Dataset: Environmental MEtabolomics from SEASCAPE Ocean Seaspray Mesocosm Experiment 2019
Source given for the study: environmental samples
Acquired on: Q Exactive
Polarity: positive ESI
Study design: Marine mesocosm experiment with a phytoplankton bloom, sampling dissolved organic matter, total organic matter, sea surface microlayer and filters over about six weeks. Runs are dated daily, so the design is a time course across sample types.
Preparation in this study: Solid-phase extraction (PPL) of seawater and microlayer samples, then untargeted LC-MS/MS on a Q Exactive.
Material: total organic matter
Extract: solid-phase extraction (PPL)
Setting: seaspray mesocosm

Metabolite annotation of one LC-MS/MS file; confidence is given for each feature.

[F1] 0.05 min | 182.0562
108.069 148 C6H8N2+•
109.052 417 C6H7NO+•
118.041 162 C6H4N3+ (loss of CH2O2 + H2O)
119.048 252 C6H5N3+•
137.035 999 C6H5N2O2+ (loss of CH3NO)
137.059 139 C6H7N3O+•
138.043 129
140.058 326 C6H8N2O2+•
154.061 332 C6H8N3O2+ (loss of CO)
167.086 150
Assignment: C7H8N3O3+; most likely C7H7N3O3 as [M+H]+. No structure assigned. (p = 0.95).
Possible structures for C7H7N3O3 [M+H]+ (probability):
N-(4-nitroanilino)formamide, O=CNNc1ccc([N+](=O)[O-])cc1: 0.05
N-(2-nitroanilino)formamide, O=CNNc1ccccc1[N+](=O)[O-]: 0.05
not listed: 0.90

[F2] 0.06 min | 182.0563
108.068 132 C6H8N2+•
109.052 366 C6H7NO+•
118.040 198 C6H4N3+ (loss of CH2O2 + H2O)
119.047 185 C6H5N3+•
137.035 999 C6H5N2O2+ (loss of CH3NO)
137.058 126 C6H7N3O+•
138.042 102 C6H6N2O2+•
140.058 268 C6H8N2O2+•
154.061 283 C6H8N3O2+ (loss of CO)
167.085 100
Assignment: C7H8N3O3+; most likely C7H7N3O3 as [M+H]+. No structure assigned. (p = 0.95).
Possible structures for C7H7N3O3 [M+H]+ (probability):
N-(4-nitroanilino)formamide, O=CNNc1ccc([N+](=O)[O-])cc1: 0.05
N-(2-nitroanilino)formamide, O=CNNc1ccccc1[N+](=O)[O-]: 0.05
not listed: 0.90

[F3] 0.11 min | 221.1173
137.060 164 C8H9O2+ (loss of C5H8O)
147.081 115 C10H11O+ (loss of C3H6O2)
149.023 160 C8H5O3+ (loss of C5H12)
161.096 209 C11H13O+ (loss of C2H4O2)
165.055 865 C9H9O3+ (loss of C4H8)
175.111 153 C12H15O+ (loss of CH2O2)
179.107 968 C11H15O2+ (loss of C2H2O)
193.124 135
203.106 174 C13H15O2+ (loss of H2O)
221.118 999 precursor
Assignment: The ion is C13H17O3+. (p = 1.00)

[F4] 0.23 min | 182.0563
107.037 110 C6H5NO+•
108.069 158 C6H8N2+•
109.052 308 C6H7NO+•
118.040 248 C6H4N3+ (loss of CH2O2 + H2O)
119.037 123
119.048 252 C6H5N3+•
137.035 999 C6H5N2O2+ (loss of CH3NO)
138.043 183 C6H6N2O2+•
140.059 360 C6H8N2O2+•
154.062 355 C6H8N3O2+ (loss of CO)
Assignment: C7H8N3O3+; most likely C7H7N3O3 as [M+H]+. No structure assigned. (p = 0.95).
Possible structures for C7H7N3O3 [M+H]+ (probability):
N-(4-nitroanilino)formamide, O=CNNc1ccc([N+](=O)[O-])cc1: 0.05
N-(2-nitroanilino)formamide, O=CNNc1ccccc1[N+](=O)[O-]: 0.05
not listed: 0.90

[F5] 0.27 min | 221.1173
121.065 106 C8H9O+ (loss of C5H8O2)
137.060 157 C8H9O2+ (loss of C5H8O)
149.023 170 C8H5O3+ (loss of C5H12)
161.096 169 C11H13O+ (loss of C2H4O2)
165.055 875 C9H9O3+ (loss of C4H8)
175.111 134 C12H15O+ (loss of CH2O2)
179.107 997 C11H15O2+ (loss of C2H2O)
193.122 101 C12H17O2+ (loss of CO)
203.107 141 C13H15O2+ (loss of H2O)
221.117 999 precursor
Assignment: The ion is C13H17O3+. (p = 1.00)

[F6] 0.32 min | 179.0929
95.060 114 C5H7N2+ (loss of C3H4N2O)
133.101 51
137.082 999 C6H9N4+ (loss of C2H2O)
161.095 36
179.092 64 precursor
Assignment: The ion is C8H11N4O+. (p = 1.00)

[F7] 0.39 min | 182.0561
107.037 114 C6H5NO+•
108.068 147 C6H8N2+•
109.052 370 C6H7NO+•
118.040 174 C6H4N3+ (loss of CH2O2 + H2O)
119.048 242 C6H5N3+•
137.035 999 C6H5N2O2+ (loss of CH3NO)
138.042 133 C6H6N2O2+•
140.058 357 C6H8N2O2+•
154.061 378 C6H8N3O2+ (loss of CO)
155.045 104 C6H7N2O3+ (loss of HCN)
Assignment: C7H8N3O3+; most likely C7H7N3O3 as [M+H]+. No structure assigned. Class: Benzene and substituted derivatives. (p = 0.95).
Possible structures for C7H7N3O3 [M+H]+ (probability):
N-(4-nitroanilino)formamide, O=CNNc1ccc([N+](=O)[O-])cc1: 0.05
N-(2-nitroanilino)formamide, O=CNNc1ccccc1[N+](=O)[O-]: 0.05
not listed: 0.90

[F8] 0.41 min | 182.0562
95.102 94
108.069 158 C6H8N2+•
109.052 332 C6H7NO+•
118.040 186 C6H4N3+ (loss of CH2O2 + H2O)
119.048 201 C6H5N3+•
137.034 999 C6H5N2O2+ (loss of CH3NO)
138.044 135
140.058 321 C6H8N2O2+•
154.061 375 C6H8N3O2+ (loss of CO)
155.045 94 C6H7N2O3+ (loss of HCN)
Assignment: C7H8N3O3+; most likely C7H7N3O3 as [M+H]+. No structure assigned. (p = 0.95).
Possible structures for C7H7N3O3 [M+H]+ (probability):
N-(4-nitroanilino)formamide, O=CNNc1ccc([N+](=O)[O-])cc1: 0.05
N-(2-nitroanilino)formamide, O=CNNc1ccccc1[N+](=O)[O-]: 0.05
not listed: 0.90

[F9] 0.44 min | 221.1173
121.065 86 C8H9O+ (loss of C5H8O2)
137.060 152 C8H9O2+ (loss of C5H8O)
149.024 163 C8H5O3+ (loss of C5H12)
161.059 76 C10H9O2+ (loss of C3H8O)
161.096 194 C11H13O+ (loss of C2H4O2)
165.055 813 C9H9O3+ (loss of C4H8)
175.111 127 C12H15O+ (loss of CH2O2)
179.107 999 C11H15O2+ (loss of C2H2O)
203.106 135 C13H15O2+ (loss of H2O)
221.116 900 precursor
Assignment: The ion is C13H17O3+. (p = 1.00)

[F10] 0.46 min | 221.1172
133.101 93 C10H13+ (loss of C3H4O3)
137.060 108 C8H9O2+ (loss of C5H8O)
149.023 167 C8H5O3+ (loss of C5H12)
161.096 147 C11H13O+ (loss of C2H4O2)
165.055 759 C9H9O3+ (loss of C4H8)
175.111 95 C12H15O+ (loss of CH2O2)
179.107 988 C11H15O2+ (loss of C2H2O)
193.121 98 C12H17O2+ (loss of CO)
203.107 136 C13H15O2+ (loss of H2O)
221.116 999 precursor
Assignment: The ion is C13H17O3+. (p = 1.00)

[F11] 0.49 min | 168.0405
81.044 19 C4H5N2+ (loss of C2HNO3)
92.025 28 C4H2N3+ (loss of C2H4O3)
94.041 21
109.040 102 C5H5N2O+ (loss of CHNO2)
124.039 14
127.050 23
137.034 140
140.034 21
151.038 52 C6H5N3O2+•
168.040 999 precursor
Assignment: Level 4: C6H5N3O3 | [M+H]+.

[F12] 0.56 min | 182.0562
107.037 90
108.068 124 C6H8N2+•
109.052 407 C6H7NO+•
118.040 236 C6H4N3+ (loss of CH2O2 + H2O)
119.037 107
119.047 212 C6H5N3+•
136.051 99 C6H6N3O+ (loss of CH2O2)
137.035 999 C6H5N2O2+ (loss of CH3NO)
140.059 316 C6H8N2O2+•
154.062 293 C6H8N3O2+ (loss of CO)
Assignment: C7H8N3O3+; most likely C7H7N3O3 as [M+H]+. No structure assigned. (p = 0.96).
Possible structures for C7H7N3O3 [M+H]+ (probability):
N-(4-nitroanilino)formamide, O=CNNc1ccc([N+](=O)[O-])cc1: 0.05
N-(2-nitroanilino)formamide, O=CNNc1ccccc1[N+](=O)[O-]: 0.05
not listed: 0.90

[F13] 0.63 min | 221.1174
137.060 180 C8H9O2+ (loss of C5H8O)
149.023 171 C8H5O3+ (loss of C5H12)
161.060 178 C10H9O2+ (loss of C3H8O)
161.096 310 C11H13O+ (loss of C2H4O2)
163.039 147 C9H7O3+ (loss of C4H10)
165.055 707 C9H9O3+ (loss of C4H8)
175.112 242 C12H15O+ (loss of CH2O2)
179.107 764 C11H15O2+ (loss of C2H2O)
203.106 201 C13H15O2+ (loss of H2O)
221.118 999 precursor
Assignment: The ion is C13H17O3+. (p = 1.00)

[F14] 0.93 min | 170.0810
83.049 126 C5H7O+ (loss of C3H5NO2)
110.060 384 C6H8NO+ (loss of C2H4O2)
111.044 314 C6H7O2+ (loss of C2H5NO)
124.076 222 C7H10NO+ (loss of CH2O2)
128.071 846 C6H10NO2+ (loss of C2H2O)
138.055 133 C7H8NO2+ (loss of CH4O)
138.091 246
152.071 305 C8H10NO2+ (loss of H2O)
155.085 120
170.081 999 precursor
Assignment: The ion is C8H12NO3+. (p = 1.00)

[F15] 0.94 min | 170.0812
82.065 124 C5H8N+ (loss of C3H4O3)
84.044 133 C4H6NO+ (loss of C4H6O2)
110.060 399 C6H8NO+ (loss of C2H4O2)
111.044 338 C6H7O2+ (loss of C2H5NO)
124.076 169 C7H10NO+ (loss of CH2O2)
128.071 873 C6H10NO2+ (loss of C2H2O)
138.055 105 C7H8NO2+ (loss of CH4O)
138.091 135
152.070 307 C8H10NO2+ (loss of H2O)
170.082 999 precursor
Assignment: The ion is C8H12NO3+. (p = 1.00)

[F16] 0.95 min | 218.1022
84.044 352 C4H6NO+ (loss of C5H10O4)
101.059 541 C5H9O2+ (loss of C4H7NO3)
111.043 313 C6H7O2+ (loss of C3H9NO3)
126.055 574 C6H8NO2+ (loss of C3H8O3)
158.081 424 C7H12NO3+ (loss of C2H4O2)
176.069 313
190.086 375
200.090 310
203.092 305
218.098 999
Assignment: The ion is C9H16NO5+. (p = 0.96)

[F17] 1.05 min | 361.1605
244.105 93 C10H16N2O5+•
268.105 53 C12H16N2O5+•
269.113 389 C12H17N2O5+ (loss of C3H8O3)
296.100 124 C13H16N2O6+•
297.108 44 C13H17N2O6+ (loss of C2H8O2)
315.118 55 C13H19N2O7+ (loss of C2H6O)
328.126 237 C14H20N2O7+•
331.150 47 C14H23N2O7+ (loss of CH2O)
346.137 133 C14H22N2O8+•
361.161 999 precursor
Assignment: C15H25N2O8+; most likely C15H24N2O8 as [M+H]+. No structure assigned. Class: Carboxylic acids and derivatives. (p = 0.97)

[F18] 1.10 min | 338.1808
74.060 178 C3H8NO+
88.076 75 C4H10NO+
98.060 125 C5H8NO+
102.055 80 C4H8NO2+
118.086 393 C5H12NO2+
130.086 133 C6H12NO2+
142.086 102 C7H12NO2+ (loss of C7H16O6)
160.097 999 C7H14NO3+ (loss of C7H14O5)
288.145 74 C13H22NO6+ (loss of CH6O2)
306.154 226 C13H24NO7+ (loss of CH4O)
Assignment: The ion is C14H28NO8+. (p = 1.00)

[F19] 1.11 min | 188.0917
84.044 490 C4H6NO+ (loss of C4H8O3)
85.028 301 C4H5O2+ (loss of C4H9NO2)
111.044 265 C6H7O2+ (loss of C2H7NO2)
126.055 239 C6H8NO2+ (loss of C2H6O2)
128.071 782 C6H10NO2+ (loss of C2H4O2)
129.054 206 C6H9O3+ (loss of C2H5NO)
146.081 550 C6H12NO3+ (loss of C2H2O)
168.057 274
170.081 275 C8H12NO3+ (loss of H2O)
188.093 999 precursor
Assignment: The ion is C8H14NO4+. (p = 1.00)

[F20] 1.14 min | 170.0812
82.065 91 C5H8N+ (loss of C3H4O3)
83.049 108 C5H7O+ (loss of C3H5NO2)
84.044 93 C4H6NO+ (loss of C4H6O2)
110.060 349 C6H8NO+ (loss of C2H4O2)
111.044 347 C6H7O2+ (loss of C2H5NO)
124.076 162 C7H10NO+ (loss of CH2O2)
128.070 999 C6H10NO2+ (loss of C2H2O)
138.091 191
152.070 326 C8H10NO2+ (loss of H2O)
170.082 916 precursor
Assignment: The ion is C8H12NO3+. (p = 1.00)

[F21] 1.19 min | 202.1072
75.044 264 C3H7O2+ (loss of C6H9NO2)
84.044 491 C4H6NO+ (loss of C5H10O3)
110.060 302 C6H8NO+ (loss of C3H8O3)
111.044 225 C6H7O2+ (loss of C3H9NO2)
128.070 626 C6H10NO2+ (loss of C3H6O2)
142.086 723 C7H12NO2+ (loss of C2H4O2)
170.080 237 C8H12NO3+ (loss of CH4O)
174.090 384
184.098 304 C9H14NO3+ (loss of H2O)
202.107 999 precursor
Assignment: The ion is C9H16NO4+. (p = 1.00)

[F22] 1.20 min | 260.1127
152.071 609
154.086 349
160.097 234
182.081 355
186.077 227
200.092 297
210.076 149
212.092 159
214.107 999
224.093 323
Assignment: Unknown.

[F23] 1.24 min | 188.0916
84.044 387 C4H6NO+ (loss of C4H8O3)
111.044 287 C6H7O2+ (loss of C2H7NO2)
126.055 175 C6H8NO2+ (loss of C2H6O2)
128.071 721 C6H10NO2+ (loss of C2H4O2)
129.055 195 C6H9O3+ (loss of C2H5NO)
146.081 529 C6H12NO3+ (loss of C2H2O)
160.076 179
168.057 240
170.082 186 C8H12NO3+ (loss of H2O)
188.093 999 precursor
Assignment: The ion is C8H14NO4+. (p = 1.00)

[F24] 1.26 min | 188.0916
84.044 444 C4H6NO+ (loss of C4H8O3)
111.044 348 C6H7O2+ (loss of C2H7NO2)
126.055 178 C6H8NO2+ (loss of C2H6O2)
128.070 903 C6H10NO2+ (loss of C2H4O2)
129.055 199 C6H9O3+ (loss of C2H5NO)
146.081 660 C6H12NO3+ (loss of C2H2O)
160.076 183
168.057 349
170.081 217 C8H12NO3+ (loss of H2O)
188.093 999 precursor
Assignment: The ion is C8H14NO4+. (p = 1.00)

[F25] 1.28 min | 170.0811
82.065 97 C5H8N+ (loss of C3H4O3)
83.049 126 C5H7O+ (loss of C3H5NO2)
100.076 96 C5H10NO+ (loss of C3H2O2)
110.060 369 C6H8NO+ (loss of C2H4O2)
111.044 365 C6H7O2+ (loss of C2H5NO)
124.076 150 C7H10NO+ (loss of CH2O2)
128.071 956 C6H10NO2+ (loss of C2H2O)
138.091 89
152.070 266 C8H10NO2+ (loss of H2O)
170.082 999 precursor
Assignment: The ion is C8H12NO3+. (p = 1.00)

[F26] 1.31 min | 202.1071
75.044 249 C3H7O2+ (loss of C6H9NO2)
84.044 675 C4H6NO+ (loss of C5H10O3)
86.060 243 C4H8NO+ (loss of C5H8O3)
99.043 349 C5H7O2+ (loss of C4H9NO2)
110.060 444 C6H8NO+ (loss of C3H8O3)
128.070 840 C6H10NO2+ (loss of C3H6O2)
142.086 788 C7H12NO2+ (loss of C2H4O2)
170.080 251 C8H12NO3+ (loss of CH4O)
174.091 265
202.108 999 precursor
Assignment: The ion is C9H16NO4+. (p = 1.00)

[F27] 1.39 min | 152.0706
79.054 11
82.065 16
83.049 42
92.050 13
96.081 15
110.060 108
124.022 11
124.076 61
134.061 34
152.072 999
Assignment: Not annotated.

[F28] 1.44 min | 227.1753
96.081 70 C6H10N+ (loss of C6H13NO2)
100.112 201 C6H14N+ (loss of C6H9NO2)
113.108 27 C6H13N2+ (loss of C6H10O2)
114.091 86 C6H12NO+ (loss of C6H11NO)
167.070 19
199.075 11
199.112 19
209.095 15
209.165 245 C12H21N2O+ (loss of H2O)
227.175 999 precursor
Assignment: C12H23N2O2+; most likely C12H22N2O2 as [M+H]+. No structure assigned. (p = 0.91).
Possible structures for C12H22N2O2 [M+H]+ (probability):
1,8-diazacyclotetradeca-7,14-diene-7,14-diol, OC1=NCCCCCC(O)=NCCCCC1: 0.42
1,8-diazacyclotetradecane-2,7-dione, O=C1CCCCC(=O)NCCCCCCN1: 0.11
6-(3,4,5,6-tetrahydro-2H-azepin-7-ylamino)hexanoic acid, O=C(O)CCCCCNC1=NCCCCC1: 0.06
not listed: 0.41

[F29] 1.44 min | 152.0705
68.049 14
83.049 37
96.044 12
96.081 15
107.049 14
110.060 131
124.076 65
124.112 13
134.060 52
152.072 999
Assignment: No annotation.

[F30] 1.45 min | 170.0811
83.049 168 C5H7O+ (loss of C3H5NO2)
84.044 76 C4H6NO+ (loss of C4H6O2)
110.060 408 C6H8NO+ (loss of C2H4O2)
111.044 375 C6H7O2+ (loss of C2H5NO)
124.076 202 C7H10NO+ (loss of CH2O2)
128.070 862 C6H10NO2+ (loss of C2H2O)
138.056 76 C7H8NO2+ (loss of CH4O)
146.962 93
152.071 241 C8H10NO2+ (loss of H2O)
170.082 999 precursor
Assignment: The ion is C8H12NO3+. (p = 1.00)

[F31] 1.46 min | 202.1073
75.044 364 C3H7O2+ (loss of C6H9NO2)
84.044 498 C4H6NO+ (loss of C5H10O3)
99.044 370 C5H7O2+ (loss of C4H9NO2)
110.060 476 C6H8NO+ (loss of C3H8O3)
111.044 323 C6H7O2+ (loss of C3H9NO2)
128.071 784 C6H10NO2+ (loss of C3H6O2)
142.086 473 C7H12NO2+ (loss of C2H4O2)
143.071 317 C7H11O3+ (loss of C2H5NO)
174.091 397
202.107 999 precursor
Assignment: The ion is C9H16NO4+. (p = 1.00)

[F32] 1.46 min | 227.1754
96.081 71 C6H10N+ (loss of C6H13NO2)
100.112 148 C6H14N+ (loss of C6H9NO2)
113.107 19 C6H13N2+ (loss of C6H10O2)
114.091 90 C6H12NO+ (loss of C6H11NO)
167.071 10
185.096 11
199.074 16
199.112 15
209.165 199 C12H21N2O+ (loss of H2O)
227.175 999 precursor
Assignment: The ion is C12H23N2O2+. (p = 0.99)

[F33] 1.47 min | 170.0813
82.065 90 C5H8N+ (loss of C3H4O3)
83.049 181 C5H7O+ (loss of C3H5NO2)
84.044 89 C4H6NO+ (loss of C4H6O2)
110.060 398 C6H8NO+ (loss of C2H4O2)
111.044 321 C6H7O2+ (loss of C2H5NO)
124.076 151 C7H10NO+ (loss of CH2O2)
128.071 918 C6H10NO2+ (loss of C2H2O)
138.055 107 C7H8NO2+ (loss of CH4O)
152.071 282 C8H10NO2+ (loss of H2O)
170.082 999 precursor
Assignment: The ion is C8H12NO3+. (p = 1.00)

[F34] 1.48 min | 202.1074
75.044 459 C3H7O2+ (loss of C6H9NO2)
84.044 645 C4H6NO+ (loss of C5H10O3)
99.044 410 C5H7O2+ (loss of C4H9NO2)
110.060 507 C6H8NO+ (loss of C3H8O3)
111.044 382 C6H7O2+ (loss of C3H9NO2)
126.038 318
128.070 999 C6H10NO2+ (loss of C3H6O2)
142.086 835 C7H12NO2+ (loss of C2H4O2)
143.071 317 C7H11O3+ (loss of C2H5NO)
202.109 966 precursor
Assignment: The ion is C9H16NO4+. (p = 1.00)

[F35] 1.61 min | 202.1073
75.044 490 C3H7O2+ (loss of C6H9NO2)
84.044 688 C4H6NO+ (loss of C5H10O3)
98.060 256 C5H8NO+ (loss of C4H8O3)
99.044 284 C5H7O2+ (loss of C4H9NO2)
110.060 358 C6H8NO+ (loss of C3H8O3)
128.071 821 C6H10NO2+ (loss of C3H6O2)
142.086 631 C7H12NO2+ (loss of C2H4O2)
143.071 354 C7H11O3+ (loss of C2H5NO)
174.090 402
202.108 999 precursor
Assignment: The ion is C9H16NO4+. (p = 1.00)

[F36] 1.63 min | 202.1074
75.044 324 C3H7O2+ (loss of C6H9NO2)
84.044 542 C4H6NO+ (loss of C5H10O3)
110.060 273 C6H8NO+ (loss of C3H8O3)
111.044 285 C6H7O2+ (loss of C3H9NO2)
128.070 674 C6H10NO2+ (loss of C3H6O2)
142.087 530 C7H12NO2+ (loss of C2H4O2)
143.071 283 C7H11O3+ (loss of C2H5NO)
170.081 266 C8H12NO3+ (loss of CH4O)
174.090 318
202.108 999 precursor
Assignment: The ion is C9H16NO4+. (p = 1.00)

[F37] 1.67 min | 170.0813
83.049 84 C5H7O+ (loss of C3H5NO2)
110.060 299 C6H8NO+ (loss of C2H4O2)
111.044 176 C6H7O2+ (loss of C2H5NO)
124.076 172 C7H10NO+ (loss of CH2O2)
128.071 437 C6H10NO2+ (loss of C2H2O)
128.951 100
138.055 113 C7H8NO2+ (loss of CH4O)
146.962 75
152.071 230 C8H10NO2+ (loss of H2O)
170.082 999 precursor
Assignment: The ion is C8H12NO3+. (p = 1.00)

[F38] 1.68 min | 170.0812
83.049 146 C5H7O+ (loss of C3H5NO2)
84.044 106 C4H6NO+ (loss of C4H6O2)
110.060 445 C6H8NO+ (loss of C2H4O2)
111.044 197 C6H7O2+ (loss of C2H5NO)
124.076 158 C7H10NO+ (loss of CH2O2)
128.071 696 C6H10NO2+ (loss of C2H2O)
138.055 169 C7H8NO2+ (loss of CH4O)
146.961 109
152.070 291 C8H10NO2+ (loss of H2O)
170.082 999 precursor
Assignment: The ion is C8H12NO3+. (p = 0.99)
